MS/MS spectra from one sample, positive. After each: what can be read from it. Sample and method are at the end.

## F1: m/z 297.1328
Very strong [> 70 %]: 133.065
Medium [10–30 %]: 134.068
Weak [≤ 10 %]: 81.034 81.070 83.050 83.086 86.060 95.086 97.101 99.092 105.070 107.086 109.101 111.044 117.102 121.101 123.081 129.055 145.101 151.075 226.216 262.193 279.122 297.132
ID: C15H21O6+; most likely C15H20O6 as [M+H]+. No structure assigned. (p = 0.90). tR 280 s.
Assigned peaks: 133.065 = C9H9O+; 297.132 = C15H21O6+ precursor

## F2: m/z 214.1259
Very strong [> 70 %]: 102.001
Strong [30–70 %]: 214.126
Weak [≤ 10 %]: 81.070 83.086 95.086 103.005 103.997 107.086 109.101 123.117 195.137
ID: Best structure, with high confidence: Octhilinone, CCCCCCCCn1sccc1=O (C11H19NOS, [M+H]+). (p = 0.94). tR 282 s.
Candidates for C11H19NOS [M+H]+, with the chance of each: Octhilinone, CCCCCCCCn1sccc1=O 94%; something else 6%
Assigned peaks: 95.086 = C7H11+; 102.001 = C3H4NOS+; 214.126 = C11H20NOS+ precursor

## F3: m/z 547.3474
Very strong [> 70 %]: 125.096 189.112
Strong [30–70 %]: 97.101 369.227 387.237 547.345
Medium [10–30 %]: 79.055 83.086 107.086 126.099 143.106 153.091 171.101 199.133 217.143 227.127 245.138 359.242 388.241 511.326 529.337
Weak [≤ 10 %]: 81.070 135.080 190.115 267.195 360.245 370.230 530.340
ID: C28H51O10+; most likely C28H50O10 as [M+H]+. No structure assigned. (p = 0.85). tR 283 s.
Assigned peaks: 79.055 = C6H7+; 81.070 = C6H9+; 83.086 = C6H11+; 97.101 = C7H13+; 107.086 = C8H11+; 125.096 = C8H13O+; 135.080 = C9H11O+; 143.106 = C8H15O2+; 153.091 = C9H13O2+; 171.101 = C9H15O3+; 189.112 = C9H17O4+; 199.133 = C11H19O3+; 217.143 = C11H21O4+; 227.127 = C12H19O4+; 245.138 = C12H21O5+; 267.195 = C16H27O3+; 359.242 = C19H35O6+; 369.227 = C20H33O6+; 387.237 = C20H35O7+; 511.326 = C28H47O8+; 529.337 = C28H49O9+; 547.345 = C28H51O10+ precursor

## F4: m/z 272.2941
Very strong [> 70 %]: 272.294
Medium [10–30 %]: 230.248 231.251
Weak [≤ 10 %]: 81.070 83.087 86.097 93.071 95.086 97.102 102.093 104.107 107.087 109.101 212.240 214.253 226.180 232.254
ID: Ion formula C17H38NO+; adduct and structure open. (p = 0.99). tR 290 s.
Candidates for C17H38NO [M]+, with the chance of each: dodecyl-(2-hydroxypropyl)-dimethylazanium, CCCCCCCCCCCC[N+](C)(C)CC(C)O 10%; dodecyl-(3-hydroxypropyl)-dimethylazanium, CCCCCCCCCCCC[N+](C)(C)CCCO 3%; something else 87%
Assigned peaks: 81.070 = C6H9+; 86.097 = C5H12N+; 95.086 = C7H11+; 104.107 = C5H14NO+; 109.101 = C8H13+; 214.253 = C14H32N+; 230.248 = C14H32NO+; 272.294 = C17H38NO+ precursor

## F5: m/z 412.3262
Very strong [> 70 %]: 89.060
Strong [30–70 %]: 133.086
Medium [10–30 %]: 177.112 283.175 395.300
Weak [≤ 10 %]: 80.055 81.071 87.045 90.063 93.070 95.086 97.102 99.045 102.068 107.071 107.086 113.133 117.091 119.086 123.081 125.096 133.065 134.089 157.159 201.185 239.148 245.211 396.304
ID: C20H46NO7+; most likely C20H42O7 as [M+NH4]+. No structure assigned. (p = 0.99). tR 290 s.
Candidates for C20H42O7 [M+NH4]+, with the chance of each: CCCCCCCCOCCOCCOCCOCCOCCOCCO 38%; CCCCC(CC)COCCOCCOCCOCCOCCOCCO 4%; something else 58%
Assigned peaks: 89.060 = C4H9O2+; 157.159 = C10H21O+; 177.112 = C8H17O4+; 201.185 = C12H25O2+; 283.175 = C12H27O7+; 395.300 = C20H43O7+

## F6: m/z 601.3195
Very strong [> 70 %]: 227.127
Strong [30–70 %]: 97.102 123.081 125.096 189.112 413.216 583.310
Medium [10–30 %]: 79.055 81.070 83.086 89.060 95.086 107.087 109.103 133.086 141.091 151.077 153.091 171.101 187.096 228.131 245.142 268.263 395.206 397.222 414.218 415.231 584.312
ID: C30H49O12+; most likely C30H48O12 as [M+H]+. No structure assigned. (p = 0.92). tR 290 s.
Assigned peaks: 79.055 = C6H7+; 81.070 = C6H9+; 83.086 = C6H11+; 89.060 = C4H9O2+; 95.086 = C7H11+; 97.102 = C7H13+; 123.081 = C8H11O+; 125.096 = C8H13O+; 141.091 = C8H13O2+; 153.091 = C9H13O2+; 171.101 = C9H15O3+; 187.096 = C9H15O4+; 189.112 = C9H17O4+; 227.127 = C12H19O4+; 395.206 = C21H31O7+; 397.222 = C21H33O7+; 413.216 = C21H33O8+; 415.231 = C21H35O8+; 583.310 = C30H47O11+

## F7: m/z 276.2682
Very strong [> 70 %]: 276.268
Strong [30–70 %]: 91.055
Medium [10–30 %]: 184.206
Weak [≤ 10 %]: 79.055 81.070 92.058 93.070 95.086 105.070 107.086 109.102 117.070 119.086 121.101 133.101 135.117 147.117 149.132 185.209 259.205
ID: Ion formula C19H34N+; adduct and structure open. (p = 1.00). tR 295 s.
Assigned peaks: 91.055 = C7H7+; 184.206 = C12H26N+; 276.268 = C19H34N+ precursor

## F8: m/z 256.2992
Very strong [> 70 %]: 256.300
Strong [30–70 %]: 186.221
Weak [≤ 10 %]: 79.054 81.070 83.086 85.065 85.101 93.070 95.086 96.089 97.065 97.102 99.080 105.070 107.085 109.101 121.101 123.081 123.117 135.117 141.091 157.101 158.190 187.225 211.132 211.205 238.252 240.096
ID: Ion formula C17H38N+; adduct and structure open. (p = 0.99). tR 297 s.
Assigned peaks: 83.086 = C6H11+; 158.190 = C10H24N+; 186.221 = C12H28N+; 256.300 = C17H38N+ precursor

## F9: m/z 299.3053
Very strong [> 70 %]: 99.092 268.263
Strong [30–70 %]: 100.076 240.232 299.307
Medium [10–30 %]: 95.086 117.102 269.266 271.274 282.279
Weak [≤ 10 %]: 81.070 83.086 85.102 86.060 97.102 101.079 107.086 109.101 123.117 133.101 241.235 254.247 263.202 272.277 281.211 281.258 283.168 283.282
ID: C18H39N2O+; most likely C18H38N2O as [M+H]+. No structure assigned. (p = 0.97). tR 299 s.
Candidates for C18H38N2O [M+H]+, with the chance of each: N-[3-(methylamino)propyl]tetradecanamide, CCCCCCCCCCCCCC(=O)NCCCNC 18%; something else 82%
Assigned peaks: 81.070 = C6H9+; 83.086 = C6H11+; 95.086 = C7H11+; 99.092 = C5H11N2+; 100.076 = C5H10NO+; 109.101 = C8H13+; 117.102 = C5H13N2O+; 240.232 = C15H30NO+; 254.247 = C16H32NO+; 268.263 = C17H34NO+; 271.274 = C16H35N2O+; 282.279 = C18H36NO+; 299.307 = C18H39N2O+ precursor

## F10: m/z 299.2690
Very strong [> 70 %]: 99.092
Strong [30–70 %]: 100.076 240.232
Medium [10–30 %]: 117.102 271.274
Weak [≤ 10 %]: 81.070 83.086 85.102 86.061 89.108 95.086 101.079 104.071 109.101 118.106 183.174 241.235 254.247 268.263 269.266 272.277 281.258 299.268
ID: C17H35N2O2+; most likely C17H34N2O2 as [M+H]+. No structure assigned. (p = 0.94). tR 302 s.
Candidates for C17H34N2O2 [M+H]+, with the chance of each: CCCCCCCCCCCC(=O)NCCCN(C)C=O (in silico) 8%; CCCCCCCCCCCC(=O)NCCCCNC=O (in silico) 3%; something else 89%
Assigned peaks: 99.092 = C5H11N2+; 100.076 = C5H10NO+; 104.071 = C4H10NO2+; 117.102 = C5H13N2O+; 240.232 = C15H30NO+; 254.247 = C16H32NO+; 271.274 = C16H35N2O+; 299.268 = C17H35N2O2+ precursor

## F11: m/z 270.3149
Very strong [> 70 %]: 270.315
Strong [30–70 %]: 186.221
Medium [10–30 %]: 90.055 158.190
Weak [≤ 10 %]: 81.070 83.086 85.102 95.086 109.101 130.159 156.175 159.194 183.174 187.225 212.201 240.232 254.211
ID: Ion formula C18H40N+; adduct and structure open. Likely class: Organonitrogen compounds. (p = 0.99). tR 303 s.
Assigned peaks: 85.102 = C6H13+; 158.190 = C10H24N+; 186.221 = C12H28N+; 270.315 = C18H40N+ precursor

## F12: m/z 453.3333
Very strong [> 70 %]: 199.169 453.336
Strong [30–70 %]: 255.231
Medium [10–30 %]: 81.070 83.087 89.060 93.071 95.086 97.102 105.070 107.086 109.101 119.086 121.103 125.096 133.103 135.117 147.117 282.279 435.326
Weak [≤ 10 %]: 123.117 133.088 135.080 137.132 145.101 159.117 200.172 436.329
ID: Ion formula C30H45O3+; adduct and structure open. (p = 0.98). tR 308 s.
Assigned peaks: 81.070 = C6H9+; 95.086 = C7H11+; 97.102 = C7H13+; 105.070 = C8H9+; 107.086 = C8H11+; 109.101 = C8H13+; 119.086 = C9H11+; 123.117 = C9H15+; 125.096 = C8H13O+; 135.080 = C9H11O+; 135.117 = C10H15+; 137.132 = C10H17+; 145.101 = C11H13+; 147.117 = C11H15+; 159.117 = C12H15+; 199.169 = C12H23O2+; 255.231 = C16H31O2+; 435.326 = C30H43O2+; 453.336 = C30H45O3+ precursor

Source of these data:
Source given for the study: environmental samples
MS platform: Q Exactive
Preparation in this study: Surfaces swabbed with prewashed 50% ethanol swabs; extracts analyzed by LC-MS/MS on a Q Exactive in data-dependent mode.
Sample metadata: setting: roommates apartment; material: surface swab; extract: 50% ethanol swab
Data set: MS Human Habitat Group 4
Keywords: Room, floor, furniture, environment
